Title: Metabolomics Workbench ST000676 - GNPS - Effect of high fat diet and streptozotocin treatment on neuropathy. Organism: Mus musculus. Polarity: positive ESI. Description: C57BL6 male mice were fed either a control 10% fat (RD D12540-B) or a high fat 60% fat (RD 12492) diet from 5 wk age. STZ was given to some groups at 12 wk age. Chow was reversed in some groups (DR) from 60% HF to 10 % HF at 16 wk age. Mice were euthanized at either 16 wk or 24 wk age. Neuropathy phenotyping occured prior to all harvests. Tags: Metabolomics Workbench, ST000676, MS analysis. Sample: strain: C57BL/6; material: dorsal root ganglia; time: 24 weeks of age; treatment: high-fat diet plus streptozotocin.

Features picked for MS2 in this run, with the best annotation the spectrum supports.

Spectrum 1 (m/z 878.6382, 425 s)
878.6495	100
820.6298	96	C45H90NO9S+ (loss of C2H2O2)
780.6745	81	C47H90NO7+ (loss of H2O4S)
747.6160	30
798.6817	25	C47H92NO8+ (loss of SO3)
618.6172	23	C41H80NO2+
264.2688	12	C18H34N+
184.0725	11	C9H12O4+•
746.6102	10
760.5956	5	C42H82NO10+
600.6174	5
861.4714	4
820.7013	4
761.6296	3
Ion C47H92NO11S+, likely [M+H]+ of C47H91NO11S; structure open. Likely class: Sphingolipids. (p = 0.95)

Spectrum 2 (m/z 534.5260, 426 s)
264.2692	100	C18H34N+
534.5258	98	C35H68NO2+ (precursor)
282.2794	17	C18H36NO+
516.5143	15	C35H66NO+ (loss of H2O)
252.2688	12	C17H34N+
504.5139	4	C34H66NO+ (loss of CH2O)
Composition C35H68NO2+; not identified further. Likely class: Sphingolipids. (p = 1.00)

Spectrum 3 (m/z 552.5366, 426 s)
264.2686	100	C18H34N+
534.5259	92	C35H68NO2+ (loss of H2O)
516.5156	35	C35H66NO+ (loss of 2 H2O)
282.2796	35	C18H36NO+
552.5364	28	C35H70NO3+ (precursor)
252.2690	23	C17H34N+
504.5163	11	C34H66NO+ (loss of CH4O2)
270.2795	6	C17H36NO+
Level 3: Cer 18:1;O2/17:0 | C35H69NO3 | [M+H]+.

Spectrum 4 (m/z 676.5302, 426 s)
676.5309	100	C37H75NO7P+ (precursor)
285.2419	41	C17H33O3+
313.2742	26	C19H37O3+
392.2927	21	C20H43NO4P+
535.5076	19	C35H67O3+
364.2619	13
408.2512	2	C19H39NO6P+
266.2833	2	C18H36N+
307.3039	2
294.3112	2
211.2041	1
658.5115	1
658.5284	1
Ion C37H75NO7P+, likely [M+H]+ of C37H74NO7P; structure open. Likely class: Glycerophospholipids. (p = 1.00)

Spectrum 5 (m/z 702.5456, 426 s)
339.2896	100	C21H39O3+
364.2617	85
313.2737	83	C19H37O3+
561.5253	81	C37H69O3+
702.5449	80	C39H77NO7P+ (precursor)
390.2774	71	C20H41NO4P+
462.3000	15	C23H45NO6P+
684.5349	14	C39H75NO6P+ (loss of H2O)
436.2836	10	C21H43NO6P+
279.2691	10	C19H35O+
266.2841	8	C18H36N+
292.3000	6	C20H38N+
700.3014	5
265.2530	5	C18H33O+
Ion C39H77NO7P+, likely [M+H]+ of C39H76NO7P; structure open. Likely class: Glycerophospholipids. (p = 0.98)

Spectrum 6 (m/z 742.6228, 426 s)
724.6088	100	C43H82NO7+ (loss of H2O)
742.6121	72	C43H84NO8+ (precursor)
562.5533	40	C37H72NO2+
264.2684	19	C18H34N+
544.5473	11	C37H70NO+
601.5293	7
580.5687	5	C37H74NO3+
627.5312	4
250.2538	3
683.5068	3
[M+H]+ of HexCer 37:1;O2, C43H83NO8. (p = 0.98)

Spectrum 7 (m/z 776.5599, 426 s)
776.5640	100	C45H79NO7P+ (precursor)
385.2746	55	C25H37O3+
392.2929	30
635.5400	18	C43H71O3+
579.5266	5
508.2818	5	C27H43NO6P+
184.0723	4	C5H15NO4P+
307.2975	3	C21H39O+
758.5466	2	C45H77NO6P+ (loss of H2O)
294.3159	2
578.5233	2
340.2926	2
597.5383	2
Composition C45H79NO7P+; not identified further. Likely class: Glycerophospholipids. (p = 0.98)

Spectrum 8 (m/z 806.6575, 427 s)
788.6402	100	C48H86NO7+ (loss of H2O)
626.5901	44	C42H76NO2+
665.5466	23
262.2530	16	C18H32N+
608.5763	14	C42H74NO+
748.6165	12	C46H84O7+•
264.2689	10	C18H34N+
644.5933	6
184.0728	6
Ion C48H88NO8+, likely [M+H]+ of C48H87NO8; structure open. Likely class: Sphingolipids. (p = 0.98)

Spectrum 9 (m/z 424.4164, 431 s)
424.4174	100	C27H54NO2+ (precursor)
338.3796	42	C23H48N+ (loss of C4H6O2)
382.4051	23	C25H52NO+ (loss of C2H2O)
364.3961	5
368.3868	1
Composition C27H54NO2+; not identified further. (p = 0.98)

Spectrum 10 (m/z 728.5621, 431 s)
390.2773	100
339.2899	92	C21H39O3+
587.5415	71	C39H71O3+
728.5612	66	C41H79NO7P+ (precursor)
462.2997	20	C23H45NO6P+
710.5518	12	C41H77NO6P+ (loss of H2O)
292.3011	9	C20H38N+
305.2854	8	C21H37O+
464.3155	6	C23H47NO6P+
265.2538	6	C18H33O+
308.2963	4
726.2365	4
Ion C41H79NO7P+, likely [M+H]+ of C41H78NO7P; structure open. Likely class: Glycerophospholipids. (p = 0.97)

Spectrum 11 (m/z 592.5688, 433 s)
592.5654	100	C38H74NO3+ (precursor)
264.2676	35	C18H34N+
574.5573	26	C38H72NO2+ (loss of H2O)
562.5558	8	C37H72NO2+ (loss of CH2O)
252.2685	7	C17H34N+
282.2813	4
328.3327	1
Fragments are those of a ceramide. Mass fits Cer 18:1;O2/20:1, C38H73NO3, as [M+H]+.

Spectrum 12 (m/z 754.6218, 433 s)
754.6157	100	C44H84NO8+ (precursor)
574.5564	25	C38H72NO2+
613.5546	15	C41H73O3+
264.2680	14	C18H34N+
592.5687	9	C38H74NO3+
576.5696	4	C38H74NO2+
562.5576	4	C37H72NO2+
362.2785	3	C23H38O3+•
252.2689	2	C17H34N+
393.2967	2	C24H41O4+
363.2833	2
361.2753	1
392.2925	1	C27H38NO+
328.3210	1	C20H42NO2+
hexosylceramide; HexCer 18:1;O2/20:1; C44H83NO8; [M+H]+.

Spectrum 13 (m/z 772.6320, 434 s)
772.6251	100	C44H86NO9+ (precursor)
754.6215	94	C44H84NO8+ (loss of H2O)
592.5673	38	C38H74NO3+
574.5573	33	C38H72NO2+
264.2691	16	C18H34N+
184.0729	14	C9H12O4+•
562.5528	7	C37H72NO2+
576.5740	4	C38H74NO2+
610.5791	4
[M+H]+ of HexCer 38:1;O3, C44H85NO9. (p = 0.98)

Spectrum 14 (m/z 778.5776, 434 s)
778.5770	100	C45H81NO7P+ (precursor)
637.5572	36	C43H73O3+
389.3058	35	C25H41O3+
390.2776	16
512.3164	3	C27H47NO6P+
387.2864	2	C25H39O3+
760.5626	1
Ion C45H81NO7P+, likely [M+H]+ of C45H80NO7P; structure open. Likely class: Glycerophospholipids. (p = 0.99)

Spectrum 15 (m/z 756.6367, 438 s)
738.6252	100	C44H84NO7+ (loss of H2O)
576.5724	59	C38H74NO2+
756.6340	31	C44H86NO8+ (precursor)
264.2682	26	C18H34N+
558.5624	20	C38H72NO+
594.5833	9	C38H76NO3+
282.2788	5	C18H36NO+
560.5768	4
252.2682	4
546.5628	4
Ion C44H86NO8+, likely [M+H]+ of C44H85NO8; structure open. Likely class: Sphingolipids. (p = 0.97)

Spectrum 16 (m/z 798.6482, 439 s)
780.6375	100	C46H86NO8+ (loss of H2O)
618.5837	42	C40H76NO3+
798.6431	40	C46H88NO9+ (precursor)
600.5732	35	C40H74NO2+
262.2531	14	C18H32N+
657.5738	11
588.5722	7	C39H74NO2+
636.5933	5	C40H78NO4+
602.5847	5	C40H76NO2+
Ion C46H88NO9+, likely [M+H]+ of C46H87NO9; structure open. Likely class: Sphingolipids. (p = 0.99)

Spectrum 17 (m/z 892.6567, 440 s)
892.6436	100	C48H94NO11S+ (precursor)
794.6890	87	C48H92NO7+ (loss of H2O4S)
812.7034	32
632.6319	22	C42H82NO2+
589.5544	13	C39H73O3+
264.2666	11	C18H34N+
810.5944	10	C46H84NO8S+ (loss of C2H10O3)
614.6216	5	C42H80NO+
874.6395	4	C48H92NO10S+ (loss of H2O)
614.6431	3
856.6284	3
Ion C48H94NO11S+, likely [M+H]+ of C48H93NO11S; structure open. Likely class: Sphingolipids. (p = 0.97)

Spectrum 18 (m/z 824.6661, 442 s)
806.6541	100	C48H88NO8+ (loss of H2O)
824.6623	41	C48H90NO9+ (precursor)
644.6002	40	C42H78NO3+
626.5888	34	C42H76NO2+
264.2692	10	C18H34N+
614.5860	6	C41H76NO2+
662.6114	4	C42H80NO4+
683.5906	4
262.2513	4
628.6054	4
Ion C48H90NO9+, likely [M+H]+ of C48H89NO9; structure open. Likely class: Sphingolipids. (p = 0.99)

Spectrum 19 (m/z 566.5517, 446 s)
548.5420	100	C36H70NO2+ (loss of H2O)
264.2688	72	C18H34N+
566.5546	25	C36H72NO3+ (precursor)
530.5311	13	C36H68NO+ (loss of 2 H2O)
282.2789	11	C18H36NO+
252.2681	8	C17H34N+
518.5323	4
ceramide; Cer 18:1;O2/18:0; C36H71NO3; [M+H]+. Double-bond positions are not determined.

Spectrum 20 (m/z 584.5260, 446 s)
549.4889	100	C35H65O4+ (loss of H2O + NH3)
584.5278	44	C35H70NO5+ (precursor)
313.2746	42	C19H37O3+
311.2587	35	C19H35O3+
339.2894	26	C21H39O3+
285.2422	22	C17H33O3+
567.4993	8	C35H67O5+ (loss of NH3)
[M+NH4]+ of DG 32:1, C35H66O5 (rule-based lipid annotation).

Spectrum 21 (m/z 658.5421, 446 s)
313.2744	100	C19H37O3+
658.5428	89	C41H72NO5+ (precursor)
641.5148	24	C41H69O5+ (loss of NH3)
385.2747	19	C25H37O3+
623.5020	17	C41H67O4+ (loss of H2O + NH3)
311.2372	12	C22H31O+
293.2256	7	C22H29+
[M+NH4]+ of DG 16:0_22:6, C41H68O5 (rule-based lipid annotation). Double-bond positions are not determined.

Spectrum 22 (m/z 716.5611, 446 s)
339.2898	100	C21H39O3+
716.5608	88	C40H79NO7P+ (precursor)
378.2783	70
575.5414	43	C38H71O3+
325.2742	16	C20H37O3+
462.2991	10	C23H45NO6P+
392.2942	9
698.5485	7	C40H77NO6P+ (loss of H2O)
293.2836	6	C20H37O+
280.2990	6	C19H38N+
452.3130	3
Ion C40H79NO7P+, likely [M+H]+ of C40H78NO7P; structure open. Likely class: Glycerophospholipids. (p = 1.00)

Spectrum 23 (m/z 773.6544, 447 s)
773.6487	100	C44H90N2O6P+ (precursor)
632.5703	49	C37H79NO4P+
184.0729	42	C5H15NO4P+
755.6352	5
631.5665	4
Lipid: SM 39:1;O2 (C44H89N2O6P, [M+H]+).

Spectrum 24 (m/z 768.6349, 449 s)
768.6348	100	C45H86NO8+ (precursor)
588.5731	24	C39H74NO2+
627.5404	11
264.2686	9	C18H34N+
606.5837	7	C39H76NO3+
590.5884	4	C39H76NO2+
576.5663	3	C38H74NO2+
250.2534	2	C17H32N+
252.2671	1	C17H34N+
605.5486	1	C39H73O4+
342.3372	1
725.5087	1
236.2373	1
282.2756	1
Fragments are those of a hexosylceramide. Mass fits HexCer 18:1;O2/21:1, C45H85NO8, as [M+H]+.

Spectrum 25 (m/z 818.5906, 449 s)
633.5850	100	C41H77O4+
656.6226	50
801.6635	45
818.5934	43	C44H85NO10P+ (precursor)
639.6140	40
760.5865	39
638.6094	29	C40H80NO4+
621.6005	16
184.0733	9
620.5978	8	C40H78NO3+
phosphatidylserine; PS 38:1; C44H84NO10P; [M+H]+.

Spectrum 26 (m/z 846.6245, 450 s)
661.6150	100	C43H81O4+
846.6276	56	C46H89NO10P+ (precursor)
788.6212	22
phosphatidylserine; PS 40:1; C46H88NO10P; [M+H]+.

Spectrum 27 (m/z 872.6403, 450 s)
687.6313	100	C45H83O4+
872.6428	57	C48H91NO10P+ (precursor)
814.6363	13
PS 42:2, C48H90NO10P, [M+H]+; phosphatidylserine by its class-specific fragments.

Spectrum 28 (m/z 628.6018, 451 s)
628.6049	100	C42H78NO2+ (precursor)
264.2687	28	C18H34N+
262.2524	16	C18H32N+
610.5922	10	C42H76NO+ (loss of H2O)
282.2782	4	C18H36NO+
280.2651	3	C18H34NO+
598.5923	3	C41H76NO+ (loss of CH2O)
252.2683	3	C17H34N+
250.2537	1	C17H32N+
Composition C42H78NO2+; not identified further. Likely class: Sphingolipids. (p = 0.99)

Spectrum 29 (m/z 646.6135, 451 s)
628.6051	100	C42H78NO2+ (loss of H2O)
646.6125	34	C42H80NO3+ (precursor)
264.2685	23	C18H34N+
262.2530	15	C18H32N+
610.5928	11	C42H76NO+ (loss of 2 H2O)
282.2795	4
Ion C42H80NO3+, likely [M+H]+ of C42H79NO3; structure open. Likely class: Sphingolipids. (p = 0.99)

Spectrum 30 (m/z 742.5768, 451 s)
742.5777	100	C42H81NO7P+ (precursor)
339.2902	22	C21H39O3+
353.3056	20	C22H41O3+
601.5568	17	C40H73O3+
404.2918	12
390.2775	10
365.3059	3	C23H41O3+
627.5346	2	C41H71O4+
462.2996	2	C23H45NO6P+
724.5809	2
476.3093	1	C24H47NO6P+
337.2745	1	C21H37O3+
367.3241	1
379.3293	1
Ion C42H81NO7P+, likely [M+H]+ of C42H80NO7P; structure open. Likely class: Glycerophospholipids. (p = 0.98)
